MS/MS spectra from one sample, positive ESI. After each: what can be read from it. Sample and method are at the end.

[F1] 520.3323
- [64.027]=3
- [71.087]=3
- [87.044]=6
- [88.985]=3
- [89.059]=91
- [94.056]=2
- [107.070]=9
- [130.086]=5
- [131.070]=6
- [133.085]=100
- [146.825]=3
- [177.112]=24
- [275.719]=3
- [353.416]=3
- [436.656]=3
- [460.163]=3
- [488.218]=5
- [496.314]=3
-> The ion is C22H50NO12+. tR 236 s.
Peak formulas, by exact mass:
- m/z 87.044 C4H7O2+
- m/z 89.059 C4H9O2+
- m/z 107.070 C4H11O3+
- m/z 131.070 C6H11O3+
- m/z 133.085 C6H13O3+
- m/z 177.112 C8H17O4+

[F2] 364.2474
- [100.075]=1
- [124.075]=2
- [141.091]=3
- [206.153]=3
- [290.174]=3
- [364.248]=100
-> The ion is C21H34NO4+. tR 240 s.
Peak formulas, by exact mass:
- m/z 100.075 C5H10NO+
- m/z 124.075 C7H10NO+
- m/z 141.091 C8H13O2+
- m/z 206.153 C13H20NO+
- m/z 290.174 C17H24NO3+ (loss of C4H10O)
- m/z 364.248 C21H34NO4+ precursor

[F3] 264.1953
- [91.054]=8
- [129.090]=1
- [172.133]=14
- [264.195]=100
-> Likely formula C16H26NO2 ([M]+, ion C16H26NO2+). tR 250 s.
Peak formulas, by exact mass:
- m/z 91.054 C7H7+
- m/z 129.090 C7H13O2+
- m/z 172.133 C9H18NO2+ (loss of C7H8)
- m/z 264.195 C16H26NO2+ precursor
Chance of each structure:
- COC(=O)CCCCC[N+](C)(C)Cc1ccccc1 as [M]+ (in silico) 0.21
- methyl 6-[benzyl(ethyl)amino]hexanoate, CCN(CCCCCC(=O)OC)Cc1ccccc1 as [M+H]+ 0.09
- something else 0.70

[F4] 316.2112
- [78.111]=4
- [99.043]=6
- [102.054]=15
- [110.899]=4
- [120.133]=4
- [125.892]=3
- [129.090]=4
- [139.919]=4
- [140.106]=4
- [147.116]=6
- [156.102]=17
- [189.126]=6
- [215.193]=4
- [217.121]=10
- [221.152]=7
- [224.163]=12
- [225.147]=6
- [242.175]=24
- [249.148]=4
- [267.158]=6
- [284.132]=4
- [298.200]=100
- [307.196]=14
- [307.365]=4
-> The ion is C16H30NO5+. tR 257 s.
Peak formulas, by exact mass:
- m/z 99.043 C5H7O2+
- m/z 102.054 C4H8NO2+
- m/z 140.106 C8H14NO+
- m/z 147.116 C11H15+
- m/z 156.102 C8H14NO2+
- m/z 189.126 C13H17O+
- m/z 217.121 C14H17O2+ (loss of C2H13NO3)
- m/z 221.152 C14H21O2+ (loss of C2H9NO3)
- m/z 224.163 C13H22NO2+ (loss of C3H8O3)
- m/z 225.147 C13H21O3+ (loss of C3H9NO2)
- m/z 242.175 C13H24NO3+ (loss of C3H6O2)
- m/z 249.148 C15H21O3+ (loss of CH9NO2)
- m/z 267.158 C15H23O4+ (loss of CH7NO)
- m/z 298.200 C16H28NO4+ (loss of H2O)

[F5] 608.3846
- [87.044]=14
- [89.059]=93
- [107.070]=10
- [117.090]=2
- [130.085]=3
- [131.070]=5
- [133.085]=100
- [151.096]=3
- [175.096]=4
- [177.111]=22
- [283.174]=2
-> Best structure, with high confidence: HO-PEG13-OH, OCCOCCOCCOCCOCCOCCOCCOCCOCCOCCOCCOCCOCCO (C26H54O14, [M+NH4]+). tR 253 s.
Peak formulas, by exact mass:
- m/z 87.044 C4H7O2+
- m/z 89.059 C4H9O2+ from *CCOCCO
- m/z 107.070 C4H11O3+ from *OCCOCCO
- m/z 131.070 C6H11O3+
- m/z 133.085 C6H13O3+ from *CCOCCOCCO
- m/z 177.111 C8H17O4+ from *CCOCCOCCOCCO
Chance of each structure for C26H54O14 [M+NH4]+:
- HO-PEG13-OH, OCCOCCOCCOCCOCCOCCOCCOCCOCCOCCOCCOCCOCCO 0.97
- something else 0.03

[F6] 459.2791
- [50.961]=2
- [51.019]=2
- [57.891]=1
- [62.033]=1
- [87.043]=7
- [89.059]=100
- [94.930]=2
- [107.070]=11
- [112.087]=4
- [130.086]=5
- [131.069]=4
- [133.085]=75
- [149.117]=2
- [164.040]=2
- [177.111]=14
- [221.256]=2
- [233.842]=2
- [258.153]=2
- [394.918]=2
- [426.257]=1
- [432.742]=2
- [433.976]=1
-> Best structure, with high confidence: decaethylene glycol, OCCOCCOCCOCCOCCOCCOCCOCCOCCOCCO (C20H42O11, [M+H]+). tR 225 s.
Peak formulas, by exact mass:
- m/z 87.043 C4H7O2+
- m/z 89.059 C4H9O2+ from *CCOCCO
- m/z 107.070 C4H11O3+ from *OCCOCCO
- m/z 133.085 C6H13O3+ from *CCOCCOCCO
- m/z 177.111 C8H17O4+ from *CCOCCOCCOCCO
Chance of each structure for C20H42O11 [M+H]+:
- decaethylene glycol, OCCOCCOCCOCCOCCOCCOCCOCCOCCOCCO 0.90
- something else 0.10

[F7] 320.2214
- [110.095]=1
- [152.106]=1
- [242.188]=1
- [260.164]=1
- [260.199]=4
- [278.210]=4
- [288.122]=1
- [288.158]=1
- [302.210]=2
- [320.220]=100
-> The ion is C19H30NO3+. tR 243 s.
Peak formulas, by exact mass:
- m/z 110.095 C7H12N+
- m/z 152.106 C9H14NO+
- m/z 242.188 C17H24N+ (loss of C2H6O3)
- m/z 260.164 C16H22NO2+ (loss of C3H8O)
- m/z 260.199 C17H26NO+ (loss of C2H4O2)
- m/z 278.210 C17H28NO2+ (loss of C2H2O)
- m/z 302.210 C19H28NO2+ (loss of H2O)
- m/z 320.220 C19H30NO3+ precursor

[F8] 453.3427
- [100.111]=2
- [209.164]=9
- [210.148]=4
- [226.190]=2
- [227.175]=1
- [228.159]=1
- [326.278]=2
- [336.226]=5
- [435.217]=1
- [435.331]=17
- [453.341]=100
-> The ion is C24H45N4O4+. tR 250 s.
Peak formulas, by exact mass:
- m/z 100.111 C6H14N+
- m/z 209.164 C12H21N2O+
- m/z 210.148 C12H20NO2+
- m/z 226.190 C12H24N3O+
- m/z 326.278 C18H36N3O2+
- m/z 336.226 C18H30N3O3+
- m/z 435.331 C24H43N4O3+ (loss of H2O)
- m/z 453.341 C24H45N4O4+ precursor

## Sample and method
Acquired on: LTQ Orbitrap Elite
Sample metadata: method: positive mode DDA LC-MS/MS, LTQ Orbitrap Elite; run type: standard
Project: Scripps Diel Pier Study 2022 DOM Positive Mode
